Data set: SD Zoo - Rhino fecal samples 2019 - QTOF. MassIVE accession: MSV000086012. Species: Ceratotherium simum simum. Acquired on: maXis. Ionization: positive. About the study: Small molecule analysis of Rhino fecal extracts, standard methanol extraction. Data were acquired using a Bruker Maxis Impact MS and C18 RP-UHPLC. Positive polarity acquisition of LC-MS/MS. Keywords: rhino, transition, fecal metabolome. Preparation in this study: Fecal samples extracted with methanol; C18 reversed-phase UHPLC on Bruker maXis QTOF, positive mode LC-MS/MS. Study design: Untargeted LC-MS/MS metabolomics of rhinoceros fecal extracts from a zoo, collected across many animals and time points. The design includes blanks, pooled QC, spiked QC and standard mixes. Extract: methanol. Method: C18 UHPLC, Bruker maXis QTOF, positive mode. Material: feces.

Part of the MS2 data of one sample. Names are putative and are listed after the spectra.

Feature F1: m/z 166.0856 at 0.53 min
x:120.0795, height:999, ann:C8H10N+ phenylalanine immonium
x:103.0529, height:784, ann:C8H7+ loss of CH5NO2
x:121.0832, height:120
x:91.0525, height:110, ann:C7H7+ benzyl/tropylium
x:84.9590, height:75
x:93.0683, height:56, ann:C7H9+ (piece *Cc1ccccc1)
x:79.0546, height:53, ann:C6H7+ (piece *c1ccccc1)
x:104.0573, height:52
x:105.0435, height:49
x:77.0369, height:44, ann:C6H5+ phenyl
x:95.0475, height:44, ann:C6H7O+ loss of C3H5NO
Feature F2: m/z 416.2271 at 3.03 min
x:202.1069, height:999, ann:C9H16NO4+
x:216.1224, height:632, ann:C10H18NO4+
x:145.0498, height:311, ann:C6H9O4+
x:159.0647, height:292, ann:C7H11O4+
x:416.2287, height:209, ann:C20H34NO8+ (precursor)
x:123.1163, height:155, ann:C9H15+
x:115.0369, height:104
x:290.1393, height:98
x:99.0431, height:95, ann:C5H7O2+
x:217.1239, height:78
x:102.0889, height:73
x:177.0544, height:68, ann:C10H9O3+
x:203.1081, height:48
x:84.0799, height:43, ann:C5H10N+
x:228.1208, height:43, ann:C11H18NO4+
x:231.0502, height:43, ann:C9H11O7+
x:176.0912, height:43, ann:C7H14NO4+
x:239.1268, height:42, ann:C13H19O4+
Feature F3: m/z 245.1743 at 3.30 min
x:107.0846, height:999, ann:C8H11+
x:163.1470, height:872, ann:C12H19+ loss of CH6O4
x:121.1001, height:631, ann:C9H13+
x:93.0687, height:344, ann:C7H9+
x:109.1009, height:215, ann:C8H13+
x:135.1154, height:186, ann:C10H15+
x:119.0832, height:159
x:95.0846, height:158, ann:C7H11+
x:91.0536, height:157, ann:C7H7+
x:81.0692, height:130, ann:C6H9+
x:105.0691, height:125, ann:C8H9+
x:153.0890, height:120
x:161.1311, height:112, ann:C12H17+ loss of CH8O4
x:79.0541, height:106, ann:C6H7+
x:139.0737, height:98
x:135.0788, height:84
x:108.0872, height:75
x:123.1153, height:64, ann:C9H15+
Feature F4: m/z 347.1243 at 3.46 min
x:329.1118, height:999, ann:C17H17N2O5+ loss of H2O
x:311.1017, height:992, ann:C17H15N2O4+ loss of 2 H2O
x:283.1072, height:552, ann:C16H15N2O3+ loss of CH2O2 + H2O
x:255.0773, height:369, ann:C14H11N2O3+ loss of C3H8O3
x:269.0905, height:227, ann:C15H13N2O3+ loss of C2H6O3
x:241.0951, height:218
x:312.1030, height:197
x:293.0915, height:192, ann:C17H13N2O3+ loss of 3 H2O
x:330.1163, height:185
x:255.1115, height:174, ann:C15H15N2O2+ loss of C2H4O4
x:227.0807, height:165, ann:C13H11N2O2+
x:213.0659, height:155, ann:C12H9N2O2+
x:347.1208, height:146, ann:C17H19N2O6+ (precursor)
x:273.0876, height:141, ann:C14H13N2O4+ loss of C3H6O2
x:301.1208, height:132, ann:C16H17N2O4+ loss of CH2O2
x:284.1073, height:132
x:265.0988, height:127, ann:C16H13N2O2+ loss of CH6O4
x:229.0956, height:109, ann:C13H13N2O2+
Feature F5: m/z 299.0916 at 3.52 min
x:257.0807, height:999, ann:C15H13O4+ loss of C2H2O
x:253.0858, height:948, ann:C16H13O3+ loss of CH2O2
x:225.0906, height:741, ann:C15H13O2+ loss of C2H2O3
x:211.0742, height:410, ann:C14H11O2+ loss of C3H4O3
x:183.0806, height:199, ann:C13H11O+
x:207.0815, height:195, ann:C15H11O+ loss of C2H4O4
x:210.0659, height:195
x:254.0882, height:189
x:197.0964, height:151, ann:C14H13O+
x:258.0837, height:145
x:235.0766, height:134, ann:C16H11O2+ loss of CH2O2 + H2O
x:226.0940, height:119
x:299.0921, height:114, ann:C17H15O5+ (precursor)
x:179.0837, height:113, ann:C14H11+
x:212.0779, height:101
x:131.0481, height:89, ann:C9H7O+
x:165.0698, height:84, ann:C13H9+
x:182.0707, height:77
Feature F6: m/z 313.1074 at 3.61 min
x:249.0907, height:999, ann:C17H13O2+ loss of CH2O2 + H2O
x:231.0805, height:425, ann:C17H11O+ loss of CH6O4
x:221.0959, height:303, ann:C16H13O+ loss of C2H4O4
x:225.0909, height:191, ann:C15H13O2+ loss of C3H4O3
x:250.0942, height:176
x:107.0481, height:103, ann:C7H7O+
x:247.0749, height:100, ann:C17H11O2+ loss of CH6O3
x:232.0843, height:83
x:175.0740, height:73, ann:C11H11O2+
x:235.0755, height:70, ann:C16H11O2+ loss of C2H6O3
x:203.0845, height:58, ann:C16H11+
x:219.0813, height:58, ann:C16H11O+ loss of C2H6O4
x:253.0848, height:54, ann:C16H13O3+ loss of C2H4O2
x:207.0787, height:51, ann:C15H11O+
x:263.0737, height:46
x:222.0995, height:44
x:277.0846, height:43, ann:C18H13O3+ loss of 2 H2O
x:245.0681, height:39
Feature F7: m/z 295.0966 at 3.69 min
x:267.1012, height:999, ann:C17H15O3+ loss of CO
x:249.0909, height:577, ann:C17H13O2+ loss of CH2O2
x:225.0908, height:444, ann:C15H13O2+ loss of C3H2O2
x:221.0961, height:420, ann:C16H13O+ loss of C2H2O3
x:295.0963, height:351, ann:C18H15O4+ (precursor)
x:268.1060, height:183
x:207.0805, height:165, ann:C15H11O+ loss of C3H4O3
x:277.0861, height:161, ann:C18H13O3+ loss of H2O
x:173.0598, height:142, ann:C11H9O2+
x:250.0952, height:103
x:210.0677, height:88
x:253.0855, height:77, ann:C16H13O3+ loss of C2H2O
x:226.0951, height:74
x:107.0482, height:69, ann:C7H7O+
x:222.0990, height:63
x:179.0851, height:63, ann:C14H11+
x:239.1063, height:63, ann:C16H15O2+ loss of C2O2
x:197.0969, height:57, ann:C14H13O+ loss of C4H2O3
Feature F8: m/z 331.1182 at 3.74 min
x:267.1016, height:999, ann:C17H15O3+ loss of CH2O2 + H2O
x:225.0907, height:571, ann:C15H13O2+
x:249.0911, height:541, ann:C17H13O2+ loss of CH6O4
x:221.0957, height:322, ann:C16H13O+
x:295.0959, height:218, ann:C18H15O4+ loss of 2 H2O
x:268.1050, height:176
x:207.0803, height:157, ann:C15H11O+
x:277.0867, height:136, ann:C18H13O3+ loss of 3 H2O
x:226.0954, height:109
x:173.0592, height:108, ann:C11H9O2+
x:107.0481, height:100, ann:C7H7O+
x:239.1070, height:95, ann:C16H15O2+ loss of C2H4O4
x:253.0855, height:95, ann:C16H13O3+ loss of C2H6O3
x:250.0940, height:93
x:145.0641, height:67, ann:C10H9O+
x:210.0680, height:64
x:197.0959, height:64, ann:C14H13O+
x:179.0853, height:63, ann:C14H11+
Feature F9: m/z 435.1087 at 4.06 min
x:417.0971, height:999, ann:C24H17O7+ loss of H2O
x:323.0556, height:530, ann:C18H11O6+
x:399.0879, height:504, ann:C24H15O6+ loss of 2 H2O
x:107.0482, height:434, ann:C7H7O+
x:418.1020, height:288
x:311.0551, height:265, ann:C17H11O6+
x:435.1080, height:177, ann:C24H19O8+ (precursor)
x:402.0734, height:156
x:324.0602, height:122
x:400.0890, height:112
x:403.0806, height:76, ann:C23H15O7+ loss of CH4O
x:384.0619, height:71
x:312.0576, height:69
x:401.0667, height:59, ann:C23H13O7+ loss of CH6O
x:153.0167, height:57, ann:C7H5O4+
x:385.0684, height:45, ann:C23H13O6+ loss of CH6O2
x:419.1028, height:43
x:297.0393, height:43, ann:C16H9O6+
Feature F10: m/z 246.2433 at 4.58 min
x:246.2422, height:999, ann:C14H32NO2+ (precursor)
x:228.2326, height:204, ann:C14H30NO+ loss of H2O
x:88.0748, height:167
x:106.0867, height:117
x:202.2145, height:70, ann:C12H28NO+ loss of C2H4O
x:70.0650, height:66
x:124.0853, height:36
x:131.0840, height:31
x:203.2187, height:30
x:107.0486, height:26
x:109.0646, height:23
Feature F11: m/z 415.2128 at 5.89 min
x:119.0858, height:999, ann:C9H11+
x:145.1013, height:196, ann:C11H13+
x:381.3182, height:181
x:169.0982, height:179
x:107.0852, height:174, ann:C8H11+
x:135.0798, height:144, ann:C9H11O+
x:251.1777, height:122, ann:C19H23+
x:225.1648, height:106, ann:C17H21+
x:157.1020, height:104, ann:C12H13+
x:143.0850, height:90, ann:C11H11+
x:120.0903, height:83
x:183.1191, height:75, ann:C14H15+
x:123.0401, height:72
x:149.1307, height:70, ann:C11H17+
x:137.0586, height:67, ann:C8H9O2+
x:109.1023, height:66, ann:C8H13+
x:163.0732, height:58
x:133.0646, height:57, ann:C9H9O+
Feature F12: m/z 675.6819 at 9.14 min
x:338.3434, height:999, ann:C22H44NO+
x:321.3175, height:322, ann:C22H41O+
x:339.3471, height:246
x:303.3061, height:174, ann:C22H39+
x:322.3202, height:90
x:135.1161, height:69, ann:C10H15+
x:114.0910, height:52, ann:C6H12NO+
x:97.1012, height:49, ann:C7H13+
x:128.1065, height:49, ann:C7H14NO+
x:149.1337, height:46, ann:C11H17+
x:304.3105, height:41
x:163.1484, height:40, ann:C12H19+
x:198.1854, height:40
x:95.0851, height:39
x:139.1127, height:36
x:83.0857, height:35
x:212.2020, height:33
x:125.1323, height:33
Feature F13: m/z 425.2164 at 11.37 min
x:237.1104, height:999
x:123.0413, height:512, ann:C5H8NaO2+
x:179.0682, height:377, ann:C8H12NaO3+
x:295.1530, height:328
x:195.1009, height:311
x:425.2191, height:276, ann:C20H34NaO8+ (precursor)
x:193.0843, height:222
x:251.1256, height:200
x:209.0772, height:187, ann:C9H14NaO4+
x:235.1303, height:183
x:423.2390, height:180
x:181.0826, height:176, ann:C8H14NaO3+
x:423.1981, height:163
x:253.1382, height:146, ann:C12H22NaO4+
x:163.0727, height:141, ann:C8H12NaO2+
x:239.0875, height:137, ann:C10H16NaO5+
x:197.0800, height:128
x:223.0944, height:128

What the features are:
F1 (166.0856): [M+H]+ of C9H11NO2: Phenylalanine, NC(Cc1ccccc1)C(=O)O. Likely class: Carboxylic acids and derivatives.
Structure candidates for C9H11NO2 [M+H]+, most likely first: 94% Phenylalanine, NC(Cc1ccccc1)C(=O)O; 6% none of these
F2 (416.2271): Ion C20H34NO8+, likely [M+H]+ of C20H33NO8; structure open.
Structure candidates for C20H33NO8 [M+H]+, most likely first: 21% COC(=O)CCC(=O)OC1CC(C)(C)N(CCOC(=O)CCC(=O)O)C(C)(C)C1 (in silico); 79% none of these
F3 (245.1743): Ion C13H25O4+, likely [M+H]+ of C13H24O4; structure open. Likely class: Prenol lipids.
F4 (347.1243): Ion C17H19N2O6+, likely [M+H]+ of C17H18N2O6; structure open. Estimated probability 0.93.
F5 (299.0916): The ion is C17H15O5+.
F6 (313.1074): Ion C18H17O5+, likely [M+H]+ of C18H16O5; structure open.
F7 (295.0966): The ion is C18H15O4+.
F8 (331.1182): Ion C18H19O6+, likely [M+H]+ of C18H18O6; structure open.
F9 (435.1087): Ion C24H19O8+, likely [M+H]+ of C24H18O8; structure open. Estimated probability 0.94.
F10 (246.2433): The ion is C14H32NO2+. Estimated probability 1.00.
F11 (415.2128): The ion is C24H31O6+.
F12 (675.6819): The ion is C44H87N2O2+.
F13 (425.2164): Ion C20H34NaO8+, likely [M+Na]+ of C20H34O8; structure open. Estimated probability 0.90.
